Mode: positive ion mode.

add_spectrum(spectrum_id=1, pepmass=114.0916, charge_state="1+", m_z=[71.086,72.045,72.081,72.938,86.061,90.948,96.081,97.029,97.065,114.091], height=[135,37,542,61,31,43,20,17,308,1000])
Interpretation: Composition C6H12NO+; not identified further. Confidence 0.95. It comes off at 185 s.
Peak formulas, by exact mass: m/z 71.086 C5H11+ | m/z 72.045 C3H6NO+ | m/z 72.081 C4H10N+ | m/z 86.061 C4H8NO+ | m/z 97.065 C6H9O+ | m/z 114.091 precursor

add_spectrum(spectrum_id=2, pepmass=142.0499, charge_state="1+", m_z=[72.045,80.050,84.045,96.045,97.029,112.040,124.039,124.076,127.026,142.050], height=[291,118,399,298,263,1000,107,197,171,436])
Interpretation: Composition C6H8NO3+; not identified further. Confidence 0.98. It comes off at 184 s.
Peak formulas, by exact mass: m/z 72.045 C3H6NO+ | m/z 80.050 C5H6N+ | m/z 84.045 C4H6NO+ | m/z 96.045 C5H6NO+ | m/z 97.029 C5H5O2+ | m/z 112.040 C5H6NO2+ | m/z 124.039 C6H6NO2+ | m/z 127.026 C5H5NO3+• | m/z 142.050 precursor

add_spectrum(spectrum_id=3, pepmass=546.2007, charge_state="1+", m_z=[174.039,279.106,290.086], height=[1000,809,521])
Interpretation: No annotation. It comes off at 227 s.

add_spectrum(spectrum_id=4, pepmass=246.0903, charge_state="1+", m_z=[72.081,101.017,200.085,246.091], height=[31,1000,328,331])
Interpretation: Likely formula C9H15N3O3S ([M+H]+, ion C9H16N3O3S+). Class: Carboxylic acids and derivatives. Confidence 0.84. It comes off at 212 s.
Chance of each structure for C9H15N3O3S [M+H]+: CC(C)C(NC(=O)C1CSC(N)=N1)C(=O)O (in silico) 0.21 | none of these 0.79
Peak formulas, by exact mass: m/z 101.017 C3H5N2S+ | m/z 200.085 C8H14N3OS+ | m/z 246.091 precursor

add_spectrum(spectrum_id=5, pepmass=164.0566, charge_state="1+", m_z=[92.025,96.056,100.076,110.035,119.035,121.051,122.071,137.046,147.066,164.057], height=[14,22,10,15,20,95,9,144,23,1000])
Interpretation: C6H5N5O, [M+H]+: Pterin or an isomer (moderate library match). Nc1nc(=O)c2nccnc2[nH]1. Belongs to Organoheterocyclic compounds / Pteridines and derivatives. It comes off at 154 s.
Peak formulas, by exact mass: m/z 92.025 C4H2N3+ | m/z 96.056 C4H6N3+ | m/z 110.035 C4H4N3O+ | m/z 119.035 C5H3N4+ | m/z 121.051 C5H5N4+ | m/z 137.046 C5H5N4O+ | m/z 164.057 precursor

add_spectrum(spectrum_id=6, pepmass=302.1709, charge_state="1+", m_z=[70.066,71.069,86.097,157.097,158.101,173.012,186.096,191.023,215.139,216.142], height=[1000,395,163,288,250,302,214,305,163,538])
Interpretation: Likely formula C13H23N3O5 ([M+H]+, ion C13H24N3O5+). Confidence 0.96. It comes off at 195 s.
Peak formulas, by exact mass: m/z 70.066 C4H8N+ | m/z 86.097 C5H12N+ | m/z 157.097 C7H13N2O2+ | m/z 215.139 C10H19N2O3+

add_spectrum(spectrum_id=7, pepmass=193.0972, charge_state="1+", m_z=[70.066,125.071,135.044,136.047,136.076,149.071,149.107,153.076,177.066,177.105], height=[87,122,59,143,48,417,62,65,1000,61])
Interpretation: Composition C10H13N2O2+; not identified further. Confidence 0.95. It comes off at 206 s.
Peak formulas, by exact mass: m/z 70.066 C4H8N+ | m/z 125.071 C6H9N2O+ | m/z 135.044 C8H7O2+ | m/z 136.076 C8H10NO+ | m/z 149.071 C8H9N2O+ | m/z 149.107 C9H13N2+ | m/z 177.066 C9H9N2O2+

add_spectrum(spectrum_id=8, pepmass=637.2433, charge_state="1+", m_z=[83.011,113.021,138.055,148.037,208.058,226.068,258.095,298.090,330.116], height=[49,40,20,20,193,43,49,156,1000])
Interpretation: Composition C24H42N2NaO16+; not identified further. Class: Organooxygen compounds. Confidence 0.96. It comes off at 187 s.
Peak formulas, by exact mass: m/z 83.011 C2H4NaO2+ | m/z 113.021 C3H6NaO3+ | m/z 208.058 C8H11NNaO4+ | m/z 226.068 C8H13NNaO5+ | m/z 258.095 C9H17NNaO6+ | m/z 298.090 C11H17NNaO7+ | m/z 330.116 C12H21NNaO8+

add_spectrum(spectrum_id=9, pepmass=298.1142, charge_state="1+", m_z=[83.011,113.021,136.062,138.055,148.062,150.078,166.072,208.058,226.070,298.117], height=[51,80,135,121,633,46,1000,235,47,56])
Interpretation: Composition C11H16N5O5+; not identified further. Class: Purine nucleosides. Confidence 0.99. It comes off at 177 s.
Peak formulas, by exact mass: m/z 136.062 C5H6N5+ | m/z 138.055 C7H8NO2+ | m/z 148.062 C6H6N5+ | m/z 150.078 C6H8N5+ | m/z 166.072 C6H8N5O+ | m/z 298.117 precursor

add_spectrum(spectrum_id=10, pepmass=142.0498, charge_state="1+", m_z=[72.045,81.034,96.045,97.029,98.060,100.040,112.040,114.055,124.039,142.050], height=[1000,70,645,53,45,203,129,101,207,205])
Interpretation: Composition C6H8NO3+; not identified further. Confidence 0.98. It comes off at 208 s.
Peak formulas, by exact mass: m/z 72.045 C3H6NO+ | m/z 81.034 C5H5O+ | m/z 96.045 C5H6NO+ | m/z 97.029 C5H5O2+ | m/z 98.060 C5H8NO+ | m/z 100.040 C4H6NO2+ | m/z 112.040 C5H6NO2+ | m/z 114.055 C5H8NO2+ | m/z 124.039 C6H6NO2+ | m/z 142.050 precursor

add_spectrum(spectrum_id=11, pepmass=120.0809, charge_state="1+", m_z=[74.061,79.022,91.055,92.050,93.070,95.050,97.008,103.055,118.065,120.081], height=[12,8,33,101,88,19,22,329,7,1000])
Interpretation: Composition C8H10N+; not identified further. Class: Organonitrogen compounds. Confidence 1.00. It comes off at 244 s.
Peak formulas, by exact mass: m/z 91.055 C7H7+ | m/z 92.050 C6H6N+ | m/z 93.070 C7H9+ | m/z 103.055 C8H7+ | m/z 120.081 precursor

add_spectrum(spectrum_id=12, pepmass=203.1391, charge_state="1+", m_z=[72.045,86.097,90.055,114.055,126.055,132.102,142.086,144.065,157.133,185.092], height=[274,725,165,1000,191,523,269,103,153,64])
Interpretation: Likely formula C9H18N2O3 ([M+H]+, ion C9H19N2O3+). Confidence 0.87. It comes off at 168 s.
Peak formulas, by exact mass: m/z 72.045 C3H6NO+ | m/z 86.097 C5H12N+ | m/z 90.055 C3H8NO2+ | m/z 114.055 C5H8NO2+ | m/z 126.055 C6H8NO2+ | m/z 132.102 C6H14NO2+ | m/z 142.086 C7H12NO2+ | m/z 144.065 C6H10NO3+ | m/z 157.133 C8H17N2O+

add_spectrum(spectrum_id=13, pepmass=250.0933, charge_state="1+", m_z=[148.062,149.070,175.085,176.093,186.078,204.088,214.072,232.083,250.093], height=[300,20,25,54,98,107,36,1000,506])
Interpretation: Likely formula C10H11N5O3 ([M+H]+, ion C10H12N5O3+). Confidence 0.97. It comes off at 158 s.
Chance of each structure for C10H11N5O3 [M+H]+: O=C(O)C(=CCNc1ncnc2nc[nH]c12)CO (in silico) 0.08 | 8,5'-Cyclo-2'-deoxyadenosine, Nc1ncnc2c1nc1n2C2CC(O)C(O2)C1O 0.06 | none of these 0.86
Peak formulas, by exact mass: m/z 148.062 C6H6N5+ | m/z 176.093 C8H10N5+ | m/z 186.078 C9H8N5+ | m/z 204.088 C9H10N5O+ | m/z 232.083 C10H10N5O2+ | m/z 250.093 precursor

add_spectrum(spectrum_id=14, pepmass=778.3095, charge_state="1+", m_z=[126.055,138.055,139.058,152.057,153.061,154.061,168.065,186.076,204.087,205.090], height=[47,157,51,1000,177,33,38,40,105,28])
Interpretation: Unknown. It comes off at 234 s.

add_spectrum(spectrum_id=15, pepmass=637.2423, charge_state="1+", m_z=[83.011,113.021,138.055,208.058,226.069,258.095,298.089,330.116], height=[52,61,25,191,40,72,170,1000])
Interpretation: Composition C24H42N2NaO16+; not identified further. Class: Organooxygen compounds. Confidence 0.96. It comes off at 166 s.
Peak formulas, by exact mass: m/z 83.011 C2H4NaO2+ | m/z 113.021 C3H6NaO3+ | m/z 208.058 C8H11NNaO4+ | m/z 258.095 C9H17NNaO6+ | m/z 298.089 C11H17NNaO7+ | m/z 330.116 C12H21NNaO8+

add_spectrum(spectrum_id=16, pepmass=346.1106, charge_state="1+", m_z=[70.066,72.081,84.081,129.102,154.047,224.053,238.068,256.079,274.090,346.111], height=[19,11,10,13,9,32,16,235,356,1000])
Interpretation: Likely formula C12H21NO9 ([M+Na]+, ion C12H21NNaO9+). Class: Organooxygen compounds. Confidence 0.98. It comes off at 222 s.
Peak formulas, by exact mass: m/z 70.066 C4H8N+ | m/z 224.053 C8H11NNaO5+ | m/z 238.068 C9H13NNaO5+ | m/z 256.079 C9H15NNaO6+ | m/z 274.090 C9H17NNaO7+ | m/z 346.111 precursor

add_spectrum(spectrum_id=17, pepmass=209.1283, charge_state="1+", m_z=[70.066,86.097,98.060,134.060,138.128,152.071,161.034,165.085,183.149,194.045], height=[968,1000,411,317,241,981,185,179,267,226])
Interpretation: Composition C11H17N2O2+; not identified further. Confidence 0.94. It comes off at 201 s.
Peak formulas, by exact mass: m/z 70.066 C4H8N+ | m/z 86.097 C5H12N+ | m/z 98.060 C5H8NO+ | m/z 134.060 C8H8NO+ | m/z 138.128 C9H16N+ | m/z 152.071 C8H10NO2+

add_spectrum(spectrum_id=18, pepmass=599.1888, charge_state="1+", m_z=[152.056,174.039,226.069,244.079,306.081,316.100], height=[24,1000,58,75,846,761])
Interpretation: Unknown. It comes off at 198 s.

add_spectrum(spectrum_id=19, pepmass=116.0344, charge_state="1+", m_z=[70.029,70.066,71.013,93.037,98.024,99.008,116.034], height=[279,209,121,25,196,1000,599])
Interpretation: Composition C4H6NO3+; not identified further. Confidence 1.00. It comes off at 148 s.
Peak formulas, by exact mass: m/z 70.029 C3H4NO+ | m/z 71.013 C3H3O2+ | m/z 98.024 C4H4NO2+ | m/z 99.008 C4H3O3+ | m/z 116.034 precursor

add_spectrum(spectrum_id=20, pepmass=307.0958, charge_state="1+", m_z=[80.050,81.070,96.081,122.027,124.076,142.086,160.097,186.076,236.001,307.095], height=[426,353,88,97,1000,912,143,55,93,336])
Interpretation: Likely formula C11H18N2O6S ([M+H]+, ion C11H19N2O6S+). Class: Carboxylic acids and derivatives. Confidence 0.87. It comes off at 207 s.
Peak formulas, by exact mass: m/z 80.050 C5H6N+ | m/z 81.070 C6H9+ | m/z 96.081 C6H10N+ | m/z 122.027 C3H8NO2S+ | m/z 124.076 C7H10NO+ | m/z 142.086 C7H12NO2+ | m/z 160.097 C7H14NO3+ | m/z 186.076 C8H12NO4+ | m/z 307.095 precursor

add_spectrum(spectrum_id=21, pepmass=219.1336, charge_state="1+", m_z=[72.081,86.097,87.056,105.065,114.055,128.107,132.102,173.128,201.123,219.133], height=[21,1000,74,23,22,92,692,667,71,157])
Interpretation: Tentative: Serylleucine (C9H18N2O4, [M+H]+), CC(C)CC(NC(=O)C(N)CO)C(=O)O, or a close isomer. Compound class: Carboxylic acids and derivatives. It comes off at 152 s.
Peak formulas, by exact mass: m/z 86.097 C5H12N+ | m/z 87.056 C3H7N2O+ | m/z 132.102 C6H14NO2+ | m/z 173.128 C8H17N2O2+ | m/z 201.123 C9H17N2O3+ | m/z 219.133 precursor

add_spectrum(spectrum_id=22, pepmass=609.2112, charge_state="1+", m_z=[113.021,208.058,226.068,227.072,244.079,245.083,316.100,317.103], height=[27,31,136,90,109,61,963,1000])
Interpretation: Composition C22H38N2NaO16+; not identified further. Class: Organooxygen compounds. Confidence 0.98. It comes off at 202 s.
Peak formulas, by exact mass: m/z 226.068 C8H13NNaO5+ | m/z 244.079 C8H15NNaO6+ | m/z 316.100 C11H19NNaO8+ | m/z 317.103 C17H17O6+

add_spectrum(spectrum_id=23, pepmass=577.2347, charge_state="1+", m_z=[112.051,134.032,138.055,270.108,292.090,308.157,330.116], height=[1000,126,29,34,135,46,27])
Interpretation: No annotation. It comes off at 186 s.

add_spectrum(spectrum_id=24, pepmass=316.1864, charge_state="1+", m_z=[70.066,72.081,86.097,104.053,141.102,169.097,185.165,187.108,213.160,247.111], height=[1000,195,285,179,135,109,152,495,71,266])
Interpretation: Likely formula C14H25N3O5 ([M+H]+, ion C14H26N3O5+). Confidence 0.99. It comes off at 219 s.
Peak formulas, by exact mass: m/z 70.066 C4H8N+ | m/z 72.081 C4H10N+ | m/z 86.097 C5H12N+ | m/z 141.102 C7H13N2O+ | m/z 169.097 C8H13N2O2+ | m/z 185.165 C10H21N2O+ | m/z 187.108 C8H15N2O3+ | m/z 213.160 C11H21N2O2+

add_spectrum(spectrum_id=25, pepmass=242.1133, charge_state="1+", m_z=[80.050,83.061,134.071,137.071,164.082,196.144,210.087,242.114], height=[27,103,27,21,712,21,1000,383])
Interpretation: Likely formula C10H15N3O4 ([M+H]+, ion C10H16N3O4+). Confidence 0.99. It comes off at 204 s.
Peak formulas, by exact mass: m/z 83.061 C4H7N2+ | m/z 164.082 C8H10N3O+ | m/z 210.087 C9H12N3O3+ | m/z 242.114 precursor

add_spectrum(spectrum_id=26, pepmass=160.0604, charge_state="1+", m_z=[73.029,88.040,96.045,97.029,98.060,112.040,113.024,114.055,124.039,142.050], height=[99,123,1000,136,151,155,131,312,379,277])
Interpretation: Composition C6H10NO4+; not identified further. Confidence 1.00. It comes off at 215 s.
Peak formulas, by exact mass: m/z 73.029 C3H5O2+ | m/z 88.040 C3H6NO2+ | m/z 96.045 C5H6NO+ | m/z 97.029 C5H5O2+ | m/z 98.060 C5H8NO+ | m/z 112.040 C5H6NO2+ | m/z 113.024 C5H5O3+ | m/z 114.055 C5H8NO2+ | m/z 124.039 C6H6NO2+ | m/z 142.050 C6H8NO3+

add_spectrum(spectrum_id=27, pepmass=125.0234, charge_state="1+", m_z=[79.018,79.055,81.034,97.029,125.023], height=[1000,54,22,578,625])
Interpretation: Best ion formula, uncertain: C6H5O3+. Confidence 0.79. It comes off at 199 s.
Peak formulas, by exact mass: m/z 79.018 C5H3O+ | m/z 97.029 C5H5O2+ | m/z 125.023 precursor

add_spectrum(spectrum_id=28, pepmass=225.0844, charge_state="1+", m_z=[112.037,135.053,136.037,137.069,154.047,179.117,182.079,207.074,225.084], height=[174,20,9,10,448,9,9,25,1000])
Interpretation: Likely formula C8H14N2O4 ([M+Na]+, ion C8H14N2NaO4+). Class: Carboxylic acids and derivatives. Confidence 0.97. It comes off at 201 s.
Chance of each structure for C8H14N2O4 [M+Na]+: Hydroxyprolyl-Alanine, CC(NC(=O)C1CC(O)CN1)C(=O)O 0.11 | 2-[[(2S)-2-acetamidopropanoyl]amino]propanoic acid, CC(=O)NC(C)C(=O)NC(C)C(=O)O 0.11 | none of these 0.78
Peak formulas, by exact mass: m/z 112.037 C3H7NNaO2+ | m/z 135.053 C5H8N2NaO+ | m/z 154.047 C5H9NNaO3+ | m/z 207.074 C8H12N2NaO3+ | m/z 225.084 precursor

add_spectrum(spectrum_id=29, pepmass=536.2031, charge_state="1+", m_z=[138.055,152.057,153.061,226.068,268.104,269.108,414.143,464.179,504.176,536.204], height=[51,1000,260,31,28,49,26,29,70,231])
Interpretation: No confident match or formula. It comes off at 232 s.

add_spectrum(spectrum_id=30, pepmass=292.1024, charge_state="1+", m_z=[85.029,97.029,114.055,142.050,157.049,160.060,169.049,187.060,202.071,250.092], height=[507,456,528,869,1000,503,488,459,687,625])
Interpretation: Composition C11H18NO8+; not identified further. Confidence 1.00. It comes off at 233 s.
Peak formulas, by exact mass: m/z 85.029 C4H5O2+ | m/z 97.029 C5H5O2+ | m/z 114.055 C5H8NO2+ | m/z 142.050 C6H8NO3+ | m/z 157.049 C7H9O4+ | m/z 160.060 C6H10NO4+ | m/z 169.049 C8H9O4+ | m/z 187.060 C8H11O5+ | m/z 202.071 C8H12NO5+ | m/z 250.092 C9H16NO7+

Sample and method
Source given for the study: Streptomyces
Instrument: Q Exactive
This injection: genotype: wild type; extract: methanol; medium: MYM
Data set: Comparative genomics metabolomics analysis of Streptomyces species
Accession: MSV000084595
